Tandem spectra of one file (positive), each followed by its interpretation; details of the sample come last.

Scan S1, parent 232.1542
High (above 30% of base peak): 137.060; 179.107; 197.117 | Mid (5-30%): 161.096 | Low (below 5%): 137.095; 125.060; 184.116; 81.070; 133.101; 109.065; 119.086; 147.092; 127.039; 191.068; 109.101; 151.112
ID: Composition C11H22NO4+; not identified further. Confidence 1.00. Eluted at 3.4 min.
Peaks:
- 197.117: C11H17O3+ (loss of H2O + NH3)
- 179.107: C11H15O2+ (loss of 2 H2O + NH3)
- 161.096: C11H13O+ (loss of H9NO3)
- 137.095: C9H13O+ (loss of C2H9NO3)
- 137.060: C8H9O2+ (loss of C3H13NO2)

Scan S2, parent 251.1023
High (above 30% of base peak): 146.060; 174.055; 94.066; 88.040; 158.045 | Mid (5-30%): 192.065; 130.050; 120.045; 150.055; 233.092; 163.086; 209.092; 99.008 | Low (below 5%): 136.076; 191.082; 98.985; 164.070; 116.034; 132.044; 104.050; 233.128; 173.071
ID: C12H15N2O4+; most likely C12H14N2O4 as [M+H]+. No structure assigned. Class: Organooxygen compounds. Confidence 1.00. Eluted at 3.4 min.
Chance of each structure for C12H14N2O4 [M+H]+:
- 2-acetamido-4-(2-aminophenyl)-4-oxobutanoic acid, CC(=O)NC(CC(=O)c1ccccc1N)C(=O)O, p=30%
- other, p=70%
Peaks:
- 233.092: C12H13N2O3+ (loss of H2O)
- 209.092: C10H13N2O3+ (loss of C2H2O)
- 192.065: C10H10NO3+ (loss of C2H5NO)
- 174.055: C10H8NO2+ (loss of C2H7NO2)
- 163.086: C9H11N2O+ (loss of C3H4O3)
- 158.045: C6H8NO4+ (loss of C6H7N)
- 150.055: C8H8NO2+
- 146.060: C9H8NO+
- 136.076: C8H10NO+
- 130.050: C5H8NO3+
- 120.045: C7H6NO+
- 99.008: C4H3O3+
- 94.066: C6H8N+
- 88.040: C3H6NO2+

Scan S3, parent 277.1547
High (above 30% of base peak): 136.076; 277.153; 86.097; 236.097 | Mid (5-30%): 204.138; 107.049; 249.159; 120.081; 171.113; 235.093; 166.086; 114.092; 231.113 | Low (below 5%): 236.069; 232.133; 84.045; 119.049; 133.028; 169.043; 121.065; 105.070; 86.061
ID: Composition C15H21N2O3+; not identified further. Class: Carboxylic acids and derivatives. Confidence 1.00. Eluted at 3.5 min.
Chance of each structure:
- Cyclo(Tyr-Leu), CC(C)CC1NC(=O)C(Cc2ccc(O)cc2)NC1=O as [M+H]+, p=21%
- CCC(C)C1NC(=O)C(Cc2ccc(O)cc2)NC1=O as [M+H]+, p=21%
- H-Leu-Tyr-OH, CC(C)CC(N)C(=O)NC(Cc1ccc(O)cc1)C(=O)O as [M+H-H2O]+, p=3%
- other, p=55%
Peaks:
- 277.153: precursor
- 249.159: C14H21N2O2+ (loss of CO)
- 232.133: C14H18NO2+ (loss of CH3NO)
- 231.113: C13H15N2O2+ (loss of C2H6O)
- 204.138: C13H18NO+ (loss of C2H3NO2)
- 171.113: C8H15N2O2+
- 166.086: C9H12NO2+
- 136.076: C8H10NO+
- 120.081: C8H10N+
- 114.092: C6H12NO+
- 107.049: C7H7O+
- 86.097: C5H12N+
- 84.045: C4H6NO+

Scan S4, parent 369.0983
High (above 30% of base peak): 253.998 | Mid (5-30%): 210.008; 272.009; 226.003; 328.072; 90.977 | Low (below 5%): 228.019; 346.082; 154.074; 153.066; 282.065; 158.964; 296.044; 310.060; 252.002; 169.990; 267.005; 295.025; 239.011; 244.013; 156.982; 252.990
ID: No confident match or formula. Eluted at 3.6 min.

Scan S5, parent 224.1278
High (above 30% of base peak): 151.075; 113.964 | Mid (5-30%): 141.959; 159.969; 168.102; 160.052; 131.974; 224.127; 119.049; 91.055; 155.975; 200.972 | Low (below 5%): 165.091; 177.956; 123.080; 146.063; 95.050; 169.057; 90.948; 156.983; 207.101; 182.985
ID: Composition C12H18NO3+; not identified further. Class: Phenols. Confidence 0.99. Eluted at 3.6 min.
Peaks:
- 224.127: precursor
- 168.102: C9H14NO2+ (loss of C3H4O)
- 165.091: C10H13O2+ (loss of C2H5NO)
- 160.052: C10H8O2+•
- 151.075: C9H11O2+ (loss of C3H7NO)
- 119.049: C8H7O+
- 91.055: C7H7+

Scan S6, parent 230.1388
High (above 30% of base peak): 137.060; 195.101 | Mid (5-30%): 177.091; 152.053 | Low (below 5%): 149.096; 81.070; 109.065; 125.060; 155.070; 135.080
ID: C11H20NO4+; most likely C11H16O4 as [M+NH4]+. No structure assigned. Confidence 0.99. Eluted at 3.6 min.
Peaks:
- 195.101: C11H15O3+ (loss of H2O + NH3)
- 177.091: C11H13O2+ (loss of 2 H2O + NH3)
- 137.060: C8H9O2+ (loss of C3H11NO2)

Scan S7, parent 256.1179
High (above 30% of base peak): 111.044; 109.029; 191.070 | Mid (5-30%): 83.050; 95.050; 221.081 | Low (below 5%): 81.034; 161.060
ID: Composition C12H18NO5+; not identified further. Confidence 1.00. Eluted at 3.6 min.
Peaks:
- 221.081: C12H13O4+ (loss of H2O + NH3)
- 191.070: C11H11O3+ (loss of CH7NO2)
- 111.044: C6H7O2+
- 109.029: C6H5O2+
- 95.050: C6H7O+
- 83.050: C5H7O+

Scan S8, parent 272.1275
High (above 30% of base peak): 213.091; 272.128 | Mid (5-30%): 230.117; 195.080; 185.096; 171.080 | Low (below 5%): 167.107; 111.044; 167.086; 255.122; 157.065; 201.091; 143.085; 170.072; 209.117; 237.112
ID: C16H18NO3+; most likely C16H17NO3 as [M+H]+. No structure assigned. Confidence 0.74. Eluted at 3.9 min.
Peaks:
- 272.128: precursor
- 230.117: C14H16NO2+ (loss of C2H2O)
- 213.091: C14H13O2+ (loss of C2H5NO)
- 195.080: C14H11O+ (loss of C2H7NO2)
- 185.096: C13H13O+ (loss of C3H5NO2)
- 171.080: C12H11O+

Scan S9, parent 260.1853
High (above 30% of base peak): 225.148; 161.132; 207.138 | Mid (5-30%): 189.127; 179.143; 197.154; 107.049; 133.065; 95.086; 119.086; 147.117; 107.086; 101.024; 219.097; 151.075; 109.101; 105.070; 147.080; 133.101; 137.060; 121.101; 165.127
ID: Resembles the [M+CH3CN+H]+ spectrum of a known compound (CCCCCCC(O)CC=CC(=O)O, m/z 242.1751); the precursor differs by +H2O. That gives C13H26NO4+. Treat the relationship as a lead only. Eluted at 3.9 min.
Peaks:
- 225.148: C13H21O3+ (loss of H2O + NH3)
- 207.138: C13H19O2+ (loss of 2 H2O + NH3)
- 197.154: C12H21O2+ (loss of CH5NO2)
- 189.127: C13H17O+ (loss of H9NO3)
- 179.143: C12H19O+ (loss of CH7NO3)
- 165.127: C11H17O+ (loss of C2H9NO3)
- 161.132: C12H17+ (loss of CH9NO4)
- 147.117: C11H15+
- 147.080: C10H11O+
- 137.060: C8H9O2+
- 133.101: C10H13+
- 133.065: C9H9O+
- 121.101: C9H13+
- 119.086: C9H11+
- 109.101: C8H13+
- 107.086: C8H11+
- 107.049: C7H7O+
- 105.070: C8H9+
- 95.086: C7H11+

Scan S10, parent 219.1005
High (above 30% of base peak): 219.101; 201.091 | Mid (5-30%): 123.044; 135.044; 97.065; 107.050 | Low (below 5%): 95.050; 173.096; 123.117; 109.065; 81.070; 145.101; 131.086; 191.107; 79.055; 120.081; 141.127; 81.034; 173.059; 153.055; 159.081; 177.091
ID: Ion formula probably C13H15O3+. Confidence 0.81. Eluted at 3.9 min.
Peaks:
- 219.101: precursor
- 201.091: C13H13O2+ (loss of H2O)
- 173.096: C12H13O+ (loss of CH2O2)
- 135.044: C8H7O2+ (loss of C5H8O)
- 123.044: C7H7O2+ (loss of C6H8O)
- 109.065: C7H9O+
- 107.050: C7H7O+
- 97.065: C6H9O+
- 95.050: C6H7O+

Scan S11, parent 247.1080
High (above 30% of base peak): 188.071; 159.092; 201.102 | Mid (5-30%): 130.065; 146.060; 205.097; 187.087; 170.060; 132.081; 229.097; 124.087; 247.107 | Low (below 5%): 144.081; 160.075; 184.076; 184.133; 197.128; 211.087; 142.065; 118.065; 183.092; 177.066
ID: [M+H]+ of N-Acetyltryptophan (C13H14N2O3); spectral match. CC(=O)NC(Cc1c[nH]c2ccccc12)C(=O)O Isomers are not excluded. (Carboxylic acids and derivatives). Eluted at 3.9 min.
Peaks:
- 247.107: precursor
- 229.097: C13H13N2O2+ (loss of H2O)
- 211.087: C13H11N2O+ (loss of 2 H2O)
- 205.097: C11H13N2O2+ (loss of C2H2O)
- 201.102: C12H13N2O+ (loss of CH2O2)
- 188.071: C11H10NO2+ (piece *C(Cc1c[nH]c2ccccc12)C(=O)O)
- 187.087: C11H11N2O+ (loss of C2H4O2)
- 184.076: C12H10NO+ (loss of CH5NO2)
- 183.092: C12H11N2+ (loss of CH2O2 + H2O)
- 170.060: C11H8NO+ (loss of C2H7NO2)
- 160.075: C10H10NO+ (loss of C3H5NO2)
- 159.092: C10H11N2+ tryptophan immonium
- 146.060: C9H8NO+
- 144.081: C10H10N+
- 142.065: C10H8N+
- 132.081: C9H10N+ (piece *Cc1c[nH]c2ccccc12)
- 130.065: C9H8N+ indolylmethyl (quinolinium)
- 118.065: C8H8N+ (piece *c1c[nH]c2ccccc12)

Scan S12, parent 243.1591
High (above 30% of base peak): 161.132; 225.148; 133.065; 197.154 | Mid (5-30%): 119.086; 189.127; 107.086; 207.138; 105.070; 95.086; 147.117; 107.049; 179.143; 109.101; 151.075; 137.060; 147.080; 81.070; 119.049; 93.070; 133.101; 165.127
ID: C13H23O4+; most likely C13H22O4 as [M+H]+. No structure assigned. Confidence 0.91. Eluted at 4.0 min.
Peaks:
- 225.148: C13H21O3+ (loss of H2O)
- 207.138: C13H19O2+ (loss of 2 H2O)
- 197.154: C12H21O2+ (loss of CH2O2)
- 189.127: C13H17O+ (loss of 3 H2O)
- 179.143: C12H19O+ (loss of CH2O2 + H2O)
- 165.127: C11H17O+ (loss of C2H6O3)
- 161.132: C12H17+ (loss of CH6O4)
- 147.117: C11H15+ (loss of C2H8O4)
- 147.080: C10H11O+ (loss of C3H12O3)
- 133.101: C10H13+
- 133.065: C9H9O+
- 119.086: C9H11+
- 119.049: C8H7O+
- 109.101: C8H13+
- 107.086: C8H11+
- 107.049: C7H7O+
- 105.070: C8H9+
- 95.086: C7H11+
- 93.070: C7H9+
- 81.070: C6H9+

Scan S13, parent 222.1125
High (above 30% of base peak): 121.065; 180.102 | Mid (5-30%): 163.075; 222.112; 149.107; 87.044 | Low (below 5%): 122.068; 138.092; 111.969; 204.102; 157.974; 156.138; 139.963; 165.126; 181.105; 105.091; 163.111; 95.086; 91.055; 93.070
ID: C12H16NO3+; most likely C12H15NO3 as [M+H]+. No structure assigned. Confidence 0.96. Eluted at 4.0 min.
Chance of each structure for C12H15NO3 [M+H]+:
- N,O-Diacetyltyramine, CC(=O)NCCc1ccc(OC(C)=O)cc1, p=43%
- other, p=57%
Peaks:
- 222.112: precursor
- 180.102: C10H14NO2+ (loss of C2H2O)
- 163.075: C10H11O2+ (loss of C2H5NO)
- 121.065: C8H9O+
- 87.044: C4H7O2+

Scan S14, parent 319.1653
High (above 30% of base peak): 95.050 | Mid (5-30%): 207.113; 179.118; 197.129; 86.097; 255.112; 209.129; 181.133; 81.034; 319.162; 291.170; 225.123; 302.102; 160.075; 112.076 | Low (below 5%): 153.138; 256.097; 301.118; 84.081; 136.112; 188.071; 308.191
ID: C17H23N2O4+; most likely C17H22N2O4 as [M+H]+. No structure assigned. Confidence 0.84. Eluted at 4.1 min.
Peaks:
- 319.162: precursor
- 291.170: C16H23N2O3+ (loss of CO)
- 256.097: C15H14NO3+ (loss of C2H9NO)
- 255.112: C15H15N2O2+ (loss of C2H8O2)
- 225.123: C11H17N2O3+ (loss of C6H6O)
- 209.129: C11H17N2O2+
- 207.113: C11H15N2O2+
- 197.129: C10H17N2O2+
- 181.133: C10H17N2O+
- 179.118: C10H15N2O+
- 160.075: C10H10NO+
- 153.138: C9H17N2+
- 112.076: C6H10NO+
- 95.050: C6H7O+
- 86.097: C5H12N+
- 81.034: C5H5O+

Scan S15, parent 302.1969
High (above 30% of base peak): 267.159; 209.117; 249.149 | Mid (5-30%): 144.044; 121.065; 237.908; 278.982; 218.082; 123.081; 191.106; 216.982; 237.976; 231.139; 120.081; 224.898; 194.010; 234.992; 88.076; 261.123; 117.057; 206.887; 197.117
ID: Composition C15H28NO5+; not identified further. Confidence 0.96. Eluted at 4.1 min.
Peaks:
- 267.159: C15H23O4+ (loss of H2O + NH3)
- 249.149: C15H21O3+ (loss of 2 H2O + NH3)
- 231.139: C15H19O2+ (loss of H9NO3)
- 209.117: C12H17O3+ (loss of C3H11NO2)
- 197.117: C11H17O3+
- 191.106: C12H15O2+
- 144.044: C9H6NO+
- 123.081: C8H11O+
- 121.065: C8H9O+
- 120.081: C8H10N+
- 88.076: C4H10NO+

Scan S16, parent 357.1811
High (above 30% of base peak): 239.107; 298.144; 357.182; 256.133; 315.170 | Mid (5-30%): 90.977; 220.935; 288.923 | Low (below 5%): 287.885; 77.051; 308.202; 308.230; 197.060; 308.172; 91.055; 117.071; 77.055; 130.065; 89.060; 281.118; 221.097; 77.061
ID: C20H25N2O4+; most likely C20H24N2O4 as [M+H]+. No structure assigned. Class: Phenols. Confidence 0.95. Eluted at 4.1 min.
Chance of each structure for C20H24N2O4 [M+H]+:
- CC(=O)NCCc1ccc(O)c(-c2cc(CCNC(C)=O)ccc2O)c1, p=23%
- CC(=O)NCCc1ccc(O)cc1-c1cc(O)ccc1CCNC(C)=O (in silico), p=6%
- other, p=71%
Peaks:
- 357.182: precursor
- 315.170: C18H23N2O3+ (loss of C2H2O)
- 298.144: C18H20NO3+ (loss of C2H5NO)
- 256.133: C16H18NO2+
- 239.107: C16H15O2+

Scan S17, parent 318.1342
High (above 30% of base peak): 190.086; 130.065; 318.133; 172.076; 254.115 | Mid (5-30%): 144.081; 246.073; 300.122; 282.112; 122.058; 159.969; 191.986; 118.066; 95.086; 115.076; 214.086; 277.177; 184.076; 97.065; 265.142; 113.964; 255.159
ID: Ion formula probably C17H20NO5+. Confidence 0.59. Eluted at 4.2 min.
Peaks:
- 318.133: precursor
- 300.122: C17H18NO4+ (loss of H2O)
- 282.112: C17H16NO3+ (loss of 2 H2O)
- 254.115: C13H18O5+•
- 214.086: C13H12NO2+
- 190.086: C11H12NO2+
- 184.076: C12H10NO+
- 172.076: C11H10NO+
- 144.081: C10H10N+
- 130.065: C9H8N+
- 118.066: C8H8N+
- 115.076: C6H11O2+
- 97.065: C6H9O+
- 95.086: C7H11+

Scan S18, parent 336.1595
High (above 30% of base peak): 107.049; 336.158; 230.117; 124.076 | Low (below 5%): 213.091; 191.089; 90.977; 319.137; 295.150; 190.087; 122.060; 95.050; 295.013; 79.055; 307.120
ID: C21H22NO3+; most likely C21H21NO3 as [M+H]+. No structure assigned. Confidence 1.00. Eluted at 4.2 min.
Chance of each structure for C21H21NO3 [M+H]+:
- 2-[[bis[(2-hydroxyphenyl)methyl]amino]methyl]phenol, Oc1ccccc1CN(Cc1ccccc1O)Cc1ccccc1O, p=47%
- other, p=53%
Peaks:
- 336.158: precursor
- 230.117: C14H16NO2+
- 124.076: C7H10NO+
- 107.049: C7H7O+

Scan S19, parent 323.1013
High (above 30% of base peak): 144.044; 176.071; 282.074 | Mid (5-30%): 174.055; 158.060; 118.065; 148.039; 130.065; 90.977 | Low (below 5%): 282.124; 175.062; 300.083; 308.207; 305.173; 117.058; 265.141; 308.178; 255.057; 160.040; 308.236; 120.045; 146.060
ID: Composition C18H15N2O4+; not identified further. Confidence 0.97. Eluted at 4.2 min.
Peaks:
- 176.071: C10H10NO2+
- 174.055: C10H8NO2+
- 158.060: C10H8NO+
- 148.039: C8H6NO2+
- 144.044: C9H6NO+
- 130.065: C9H8N+
- 118.065: C8H8N+

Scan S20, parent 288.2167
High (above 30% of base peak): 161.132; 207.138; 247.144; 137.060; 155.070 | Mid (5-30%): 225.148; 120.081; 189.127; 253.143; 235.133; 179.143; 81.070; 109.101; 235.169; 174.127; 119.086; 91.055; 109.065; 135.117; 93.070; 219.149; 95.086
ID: Composition C15H30NO4+; not identified further. Confidence 0.94. Eluted at 4.2 min.
Peaks:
- 235.169: C15H23O2+ (loss of 2 H2O + NH3)
- 225.148: C13H21O3+ (loss of C2H9NO)
- 207.138: C13H19O2+ (loss of C2H11NO2)
- 189.127: C13H17O+ (loss of C2H13NO3)
- 179.143: C12H19O+
- 174.127: C12H16N+
- 161.132: C12H17+
- 155.070: C8H11O3+
- 137.060: C8H9O2+
- 135.117: C10H15+
- 119.086: C9H11+
- 109.101: C8H13+
- 109.065: C7H9O+
- 95.086: C7H11+
- 93.070: C7H9+
- 91.055: C7H7+
- 81.070: C6H9+

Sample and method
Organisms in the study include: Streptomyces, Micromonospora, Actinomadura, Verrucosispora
Acquired on: Q Exactive
Preparation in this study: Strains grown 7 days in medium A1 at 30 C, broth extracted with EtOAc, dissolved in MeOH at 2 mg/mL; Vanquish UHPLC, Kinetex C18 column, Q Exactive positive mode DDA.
This injection: material: bacterial culture crude extract; time: 7 days; strain: PTE-049; extract: ethyl acetate; medium: medium A1; method: Q Exactive, C18, positive mode
Title: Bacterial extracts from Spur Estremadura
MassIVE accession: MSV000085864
